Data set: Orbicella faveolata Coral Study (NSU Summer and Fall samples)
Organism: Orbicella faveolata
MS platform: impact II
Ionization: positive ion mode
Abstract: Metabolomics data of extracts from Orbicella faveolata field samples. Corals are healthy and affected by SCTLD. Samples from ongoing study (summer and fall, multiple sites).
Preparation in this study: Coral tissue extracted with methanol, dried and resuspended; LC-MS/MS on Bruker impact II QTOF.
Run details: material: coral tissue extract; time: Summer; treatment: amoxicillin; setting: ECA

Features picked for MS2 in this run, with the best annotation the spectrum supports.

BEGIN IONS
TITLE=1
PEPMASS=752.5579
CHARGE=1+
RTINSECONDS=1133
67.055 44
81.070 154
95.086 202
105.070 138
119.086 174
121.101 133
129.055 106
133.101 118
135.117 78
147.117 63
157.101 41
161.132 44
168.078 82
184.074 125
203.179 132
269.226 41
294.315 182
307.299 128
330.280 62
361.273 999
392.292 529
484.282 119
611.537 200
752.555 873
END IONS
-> Precursor ion composition C43H79NO7P+; no structure assigned.
Fragment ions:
- 67.055 C5H7+
- 81.070 C6H9+
- 95.086 C7H11+
- 105.070 C8H9+
- 119.086 C9H11+
- 121.101 C9H13+
- 129.055 C6H9O3+
- 133.101 C10H13+
- 135.117 C10H15+
- 147.117 C11H15+
- 157.101 C12H13+
- 161.132 C12H17+
- 168.078 C5H15NO3P+
- 203.179 C15H23+
- 269.226 C20H29+
- 294.315 C20H40N+
- 307.299 C21H39O+
- 330.280 C22H36NO+
- 361.273 C23H37O3+
- 392.292 C20H43NO4P+
- 484.282 C25H43NO6P+
- 752.555 C43H79NO7P+ (precursor)

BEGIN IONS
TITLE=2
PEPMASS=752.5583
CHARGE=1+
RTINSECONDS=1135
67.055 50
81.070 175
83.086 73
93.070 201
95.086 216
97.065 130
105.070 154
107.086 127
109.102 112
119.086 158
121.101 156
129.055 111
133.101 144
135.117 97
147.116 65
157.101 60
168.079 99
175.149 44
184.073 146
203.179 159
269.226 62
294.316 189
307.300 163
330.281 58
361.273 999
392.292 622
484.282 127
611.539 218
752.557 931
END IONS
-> Composition C43H79NO7P+; not identified further. Estimated probability 1.00.
Fragment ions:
- 67.055 C5H7+
- 81.070 C6H9+
- 83.086 C6H11+
- 93.070 C7H9+
- 95.086 C7H11+
- 97.065 C6H9O+
- 105.070 C8H9+
- 107.086 C8H11+
- 109.102 C8H13+
- 119.086 C9H11+
- 121.101 C9H13+
- 129.055 C6H9O3+
- 133.101 C10H13+
- 135.117 C10H15+
- 147.116 C11H15+
- 157.101 C12H13+
- 168.079 C5H15NO3P+
- 175.149 C13H19+
- 203.179 C15H23+
- 269.226 C20H29+
- 294.316 C20H40N+
- 307.300 C21H39O+
- 330.281 C22H36NO+
- 361.273 C23H37O3+
- 392.292 C20H43NO4P+
- 484.282 C25H43NO6P+
- 611.539 C41H71O3+
- 752.557 C43H79NO7P+ (precursor)

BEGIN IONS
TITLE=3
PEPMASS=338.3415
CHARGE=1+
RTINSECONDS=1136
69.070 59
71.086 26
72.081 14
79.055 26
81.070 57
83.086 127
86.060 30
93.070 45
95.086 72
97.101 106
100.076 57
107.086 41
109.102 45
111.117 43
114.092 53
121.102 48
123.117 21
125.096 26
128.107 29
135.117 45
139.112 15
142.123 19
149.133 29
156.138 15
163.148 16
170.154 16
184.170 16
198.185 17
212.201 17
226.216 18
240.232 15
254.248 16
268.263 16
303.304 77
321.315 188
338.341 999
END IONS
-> FA 22:1 amide, C22H43NO, [M+H]+ (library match). The chain is known only by its carbons and double bonds. Belongs to fatty acid amide.
Fragment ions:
- 69.070 C5H9+
- 71.086 C5H11+
- 79.055 C6H7+
- 81.070 C6H9+
- 83.086 C6H11+
- 86.060 C4H8NO+
- 93.070 C7H9+
- 95.086 C7H11+
- 97.101 C7H13+
- 100.076 C5H10NO+
- 107.086 C8H11+
- 109.102 C8H13+
- 111.117 C8H15+
- 114.092 C6H12NO+
- 121.102 C9H13+
- 123.117 C9H15+
- 125.096 C8H13O+
- 128.107 C7H14NO+
- 135.117 C10H15+
- 139.112 C9H15O+
- 142.123 C8H16NO+
- 149.133 C11H17+
- 156.138 C9H18NO+
- 163.148 C12H19+
- 170.154 C10H20NO+
- 198.185 C12H24NO+
- 212.201 C13H26NO+
- 226.216 C14H28NO+
- 240.232 C15H30NO+ (C7H14 lost)
- 254.248 C16H32NO+ (C6H12 lost)
- 268.263 C17H34NO+ (C5H10 lost)
- 303.304 C22H39+ (H2O + NH3 lost)
- 321.315 C22H41O+ (NH3 lost)
- 338.341 C22H44NO+ (precursor)

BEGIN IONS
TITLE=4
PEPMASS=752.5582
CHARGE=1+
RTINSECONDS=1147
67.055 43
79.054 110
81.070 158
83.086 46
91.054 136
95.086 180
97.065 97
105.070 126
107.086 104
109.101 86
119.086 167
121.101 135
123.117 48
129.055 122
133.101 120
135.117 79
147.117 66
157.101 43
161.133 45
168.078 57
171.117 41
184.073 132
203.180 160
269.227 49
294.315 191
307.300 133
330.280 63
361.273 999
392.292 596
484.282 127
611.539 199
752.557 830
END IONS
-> Composition C43H79NO7P+; not identified further. Estimated probability 0.99.
Fragment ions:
- 67.055 C5H7+
- 79.054 C6H7+
- 81.070 C6H9+
- 83.086 C6H11+
- 91.054 C7H7+
- 95.086 C7H11+
- 97.065 C6H9O+
- 105.070 C8H9+
- 107.086 C8H11+
- 109.101 C8H13+
- 119.086 C9H11+
- 121.101 C9H13+
- 123.117 C9H15+
- 129.055 C6H9O3+
- 133.101 C10H13+
- 135.117 C10H15+
- 147.117 C11H15+
- 157.101 C12H13+
- 161.133 C12H17+
- 168.078 C5H15NO3P+
- 171.117 C13H15+
- 203.180 C15H23+
- 269.227 C20H29+
- 294.315 C20H40N+
- 307.300 C21H39O+
- 330.280 C22H36NO+
- 361.273 C23H37O3+
- 392.292 C20H43NO4P+
- 484.282 C25H43NO6P+
- 611.539 C41H71O3+
- 752.557 C43H79NO7P+ (precursor)

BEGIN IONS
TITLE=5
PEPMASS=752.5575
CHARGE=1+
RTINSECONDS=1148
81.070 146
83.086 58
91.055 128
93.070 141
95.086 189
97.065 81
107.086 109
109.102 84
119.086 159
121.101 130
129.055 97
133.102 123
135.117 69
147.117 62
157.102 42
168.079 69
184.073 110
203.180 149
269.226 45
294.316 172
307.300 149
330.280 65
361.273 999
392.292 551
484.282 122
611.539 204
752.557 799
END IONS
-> Composition C43H79NO7P+; not identified further. Class: Glycerophospholipids. Estimated probability 1.00.
Fragment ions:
- 81.070 C6H9+
- 83.086 C6H11+
- 91.055 C7H7+
- 93.070 C7H9+
- 95.086 C7H11+
- 97.065 C6H9O+
- 107.086 C8H11+
- 109.102 C8H13+
- 119.086 C9H11+
- 121.101 C9H13+
- 129.055 C6H9O3+
- 133.102 C10H13+
- 135.117 C10H15+
- 147.117 C11H15+
- 157.102 C12H13+
- 168.079 C5H15NO3P+
- 203.180 C15H23+
- 269.226 C20H29+
- 294.316 C20H40N+
- 307.300 C21H39O+
- 330.280 C22H36NO+
- 361.273 C23H37O3+
- 392.292 C20H43NO4P+
- 484.282 C25H43NO6P+
- 611.539 C41H71O3+
- 752.557 C43H79NO7P+ (precursor)

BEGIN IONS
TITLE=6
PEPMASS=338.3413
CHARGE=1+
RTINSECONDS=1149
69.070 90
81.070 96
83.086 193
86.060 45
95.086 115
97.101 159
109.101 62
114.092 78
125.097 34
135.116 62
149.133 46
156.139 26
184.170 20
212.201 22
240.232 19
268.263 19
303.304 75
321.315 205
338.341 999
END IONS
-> C22H43NO, [M+H]+: FA 22:1 amide or an isomer (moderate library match). The chain is known only by its carbons and double bonds.
Fragment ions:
- 69.070 C5H9+
- 81.070 C6H9+
- 83.086 C6H11+
- 95.086 C7H11+
- 97.101 C7H13+
- 109.101 C8H13+
- 114.092 C6H12NO+
- 135.116 C10H15+
- 149.133 C11H17+
- 303.304 C22H39+ (H2O + NH3 lost)
- 321.315 C22H41O+ (NH3 lost)
- 338.341 C22H44NO+ (precursor)

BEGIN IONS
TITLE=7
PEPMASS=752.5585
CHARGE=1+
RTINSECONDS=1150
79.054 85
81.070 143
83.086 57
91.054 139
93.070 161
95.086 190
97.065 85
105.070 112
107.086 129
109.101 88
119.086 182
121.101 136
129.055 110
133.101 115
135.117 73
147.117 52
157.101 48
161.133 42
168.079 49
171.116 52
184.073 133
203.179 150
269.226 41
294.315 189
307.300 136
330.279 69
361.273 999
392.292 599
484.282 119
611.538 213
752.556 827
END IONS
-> Composition C43H79NO7P+; not identified further. Class: Glycerophospholipids. Estimated probability 1.00.
Fragment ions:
- 79.054 C6H7+
- 81.070 C6H9+
- 83.086 C6H11+
- 91.054 C7H7+
- 93.070 C7H9+
- 95.086 C7H11+
- 97.065 C6H9O+
- 105.070 C8H9+
- 107.086 C8H11+
- 109.101 C8H13+
- 119.086 C9H11+
- 121.101 C9H13+
- 129.055 C6H9O3+
- 133.101 C10H13+
- 135.117 C10H15+
- 147.117 C11H15+
- 157.101 C12H13+
- 161.133 C12H17+
- 168.079 C5H15NO3P+
- 203.179 C15H23+
- 269.226 C20H29+
- 294.315 C20H40N+
- 307.300 C21H39O+
- 330.279 C22H36NO+
- 361.273 C23H37O3+
- 392.292 C20H43NO4P+
- 484.282 C25H43NO6P+
- 611.538 C41H71O3+
- 752.556 C43H79NO7P+ (precursor)

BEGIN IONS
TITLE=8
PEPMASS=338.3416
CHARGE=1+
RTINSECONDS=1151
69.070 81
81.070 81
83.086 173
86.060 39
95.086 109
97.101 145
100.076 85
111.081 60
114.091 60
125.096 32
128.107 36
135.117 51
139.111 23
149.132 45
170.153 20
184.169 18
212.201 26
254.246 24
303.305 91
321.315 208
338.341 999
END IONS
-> Tentative: FA 22:1 amide (C22H43NO, [M+H]+). (fatty acid amide).
Fragment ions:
- 69.070 C5H9+
- 81.070 C6H9+
- 83.086 C6H11+
- 86.060 C4H8NO+
- 95.086 C7H11+
- 97.101 C7H13+
- 100.076 C5H10NO+
- 111.081 C7H11O+
- 114.091 C6H12NO+
- 125.096 C8H13O+
- 128.107 C7H14NO+
- 135.117 C10H15+
- 139.111 C9H15O+
- 149.132 C11H17+
- 184.169 C11H22NO+
- 212.201 C13H26NO+
- 303.305 C22H39+ (H2O + NH3 lost)
- 321.315 C22H41O+ (NH3 lost)
- 338.341 C22H44NO+ (precursor)

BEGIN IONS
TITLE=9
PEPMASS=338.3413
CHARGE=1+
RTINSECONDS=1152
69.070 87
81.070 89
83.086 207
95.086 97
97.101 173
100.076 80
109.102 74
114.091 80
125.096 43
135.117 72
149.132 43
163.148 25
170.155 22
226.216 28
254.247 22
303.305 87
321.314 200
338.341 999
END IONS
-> C22H43NO, [M+H]+: FA 22:1 amide or an isomer (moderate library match). The chain is known only by its carbons and double bonds. Belongs to fatty acid amide.
Fragment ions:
- 69.070 C5H9+
- 81.070 C6H9+
- 83.086 C6H11+
- 95.086 C7H11+
- 97.101 C7H13+
- 100.076 C5H10NO+
- 109.102 C8H13+
- 114.091 C6H12NO+
- 135.117 C10H15+
- 149.132 C11H17+
- 303.305 C22H39+ (H2O + NH3 lost)
- 321.314 C22H41O+ (NH3 lost)
- 338.341 C22H44NO+ (precursor)

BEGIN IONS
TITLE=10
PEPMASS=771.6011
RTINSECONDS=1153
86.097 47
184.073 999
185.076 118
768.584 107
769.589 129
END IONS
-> Not annotated.

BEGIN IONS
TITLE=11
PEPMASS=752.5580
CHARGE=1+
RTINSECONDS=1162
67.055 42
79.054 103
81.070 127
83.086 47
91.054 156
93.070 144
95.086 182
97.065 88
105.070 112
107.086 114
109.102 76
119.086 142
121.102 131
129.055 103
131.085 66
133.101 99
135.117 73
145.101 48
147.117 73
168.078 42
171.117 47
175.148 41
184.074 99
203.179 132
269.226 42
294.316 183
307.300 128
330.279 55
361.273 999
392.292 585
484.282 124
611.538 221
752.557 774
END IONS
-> Composition C43H79NO7P+; not identified further. Class: Glycerophospholipids. Estimated probability 1.00.
Fragment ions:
- 67.055 C5H7+
- 79.054 C6H7+
- 81.070 C6H9+
- 83.086 C6H11+
- 91.054 C7H7+
- 93.070 C7H9+
- 95.086 C7H11+
- 97.065 C6H9O+
- 105.070 C8H9+
- 107.086 C8H11+
- 109.102 C8H13+
- 119.086 C9H11+
- 121.102 C9H13+
- 129.055 C6H9O3+
- 131.085 C10H11+
- 133.101 C10H13+
- 135.117 C10H15+
- 145.101 C11H13+
- 147.117 C11H15+
- 168.078 C5H15NO3P+
- 171.117 C13H15+
- 175.148 C13H19+
- 203.179 C15H23+
- 269.226 C20H29+
- 294.316 C20H40N+
- 307.300 C21H39O+
- 330.279 C22H36NO+
- 361.273 C23H37O3+
- 392.292 C20H43NO4P+
- 484.282 C25H43NO6P+
- 611.538 C41H71O3+
- 752.557 C43H79NO7P+ (precursor)

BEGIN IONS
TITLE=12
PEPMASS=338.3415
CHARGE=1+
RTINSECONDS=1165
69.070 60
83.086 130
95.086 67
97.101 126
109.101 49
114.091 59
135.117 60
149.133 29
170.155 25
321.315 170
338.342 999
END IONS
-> Level 3: C22H43NO | [M+H]+ | FA 22:1 amide or isomer. Class: fatty acid amide.
Fragment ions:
- 69.070 C5H9+
- 83.086 C6H11+
- 95.086 C7H11+
- 97.101 C7H13+
- 109.101 C8H13+
- 114.091 C6H12NO+
- 135.117 C10H15+
- 149.133 C11H17+
- 321.315 C22H41O+ (NH3 lost)
- 338.342 C22H44NO+ (precursor)

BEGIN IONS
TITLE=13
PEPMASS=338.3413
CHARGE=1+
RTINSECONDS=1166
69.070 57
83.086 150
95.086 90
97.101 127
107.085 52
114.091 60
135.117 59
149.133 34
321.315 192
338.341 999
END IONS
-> Level 3: C22H43NO | [M+H]+ | FA 22:1 amide or isomer. Class: fatty acid amide.
Fragment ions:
- 69.070 C5H9+
- 83.086 C6H11+
- 95.086 C7H11+
- 97.101 C7H13+
- 107.085 C8H11+
- 114.091 C6H12NO+
- 135.117 C10H15+
- 149.133 C11H17+
- 321.315 C22H41O+ (NH3 lost)
- 338.341 C22H44NO+ (precursor)

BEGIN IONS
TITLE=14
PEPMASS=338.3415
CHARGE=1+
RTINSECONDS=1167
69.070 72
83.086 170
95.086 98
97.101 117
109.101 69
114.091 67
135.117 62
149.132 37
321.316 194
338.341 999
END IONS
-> [M+H]+ of C22H43NO. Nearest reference: FA 22:1 amide; the fit is partial.
Fragment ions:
- 69.070 C5H9+
- 83.086 C6H11+
- 95.086 C7H11+
- 97.101 C7H13+
- 109.101 C8H13+
- 114.091 C6H12NO+
- 135.117 C10H15+
- 149.132 C11H17+
- 321.316 C22H41O+ (NH3 lost)
- 338.341 C22H44NO+ (precursor)

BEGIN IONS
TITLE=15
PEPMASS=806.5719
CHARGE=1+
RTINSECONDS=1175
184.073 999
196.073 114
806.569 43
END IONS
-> Lipid PC 38:6 (C46H80NO8P, [M+H]+); chains and positions are not fixed. Estimated probability 0.95.
Fragment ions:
- 196.073 C6H15NO4P+
- 806.569 C46H81NO8P+ (precursor)

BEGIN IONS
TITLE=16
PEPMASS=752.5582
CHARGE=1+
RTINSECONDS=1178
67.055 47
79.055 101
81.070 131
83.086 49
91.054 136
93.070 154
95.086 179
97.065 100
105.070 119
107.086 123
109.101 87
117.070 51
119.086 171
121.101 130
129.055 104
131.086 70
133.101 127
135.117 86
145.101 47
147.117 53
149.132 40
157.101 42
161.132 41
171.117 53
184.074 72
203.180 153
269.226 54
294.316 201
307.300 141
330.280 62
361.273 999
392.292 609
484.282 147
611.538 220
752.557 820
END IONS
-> Composition C43H79NO7P+; not identified further. Estimated probability 1.00.
Fragment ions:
- 67.055 C5H7+
- 79.055 C6H7+
- 81.070 C6H9+
- 83.086 C6H11+
- 91.054 C7H7+
- 93.070 C7H9+
- 95.086 C7H11+
- 97.065 C6H9O+
- 105.070 C8H9+
- 107.086 C8H11+
- 109.101 C8H13+
- 117.070 C9H9+
- 119.086 C9H11+
- 121.101 C9H13+
- 129.055 C6H9O3+
- 131.086 C10H11+
- 133.101 C10H13+
- 135.117 C10H15+
- 145.101 C11H13+
- 147.117 C11H15+
- 149.132 C11H17+
- 157.101 C12H13+
- 161.132 C12H17+
- 171.117 C13H15+
- 203.180 C15H23+
- 269.226 C20H29+
- 294.316 C20H40N+
- 307.300 C21H39O+
- 330.280 C22H36NO+
- 361.273 C23H37O3+
- 392.292 C20H43NO4P+
- 484.282 C25H43NO6P+
- 611.538 C41H71O3+
- 752.557 C43H79NO7P+ (precursor)

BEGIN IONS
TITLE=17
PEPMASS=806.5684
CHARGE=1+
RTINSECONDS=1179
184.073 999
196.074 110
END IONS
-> Lipid PC 38:6 (C46H80NO8P, [M+H]+); chains and positions are not fixed. Estimated probability 0.94.
Fragment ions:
- 196.074 C6H15NO4P+

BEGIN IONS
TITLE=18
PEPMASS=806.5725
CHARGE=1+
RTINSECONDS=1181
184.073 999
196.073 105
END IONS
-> Lipid PC 38:6 (C46H80NO8P, [M+H]+); chains and positions are not fixed. Estimated probability 0.95.
Fragment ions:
- 196.073 C6H15NO4P+
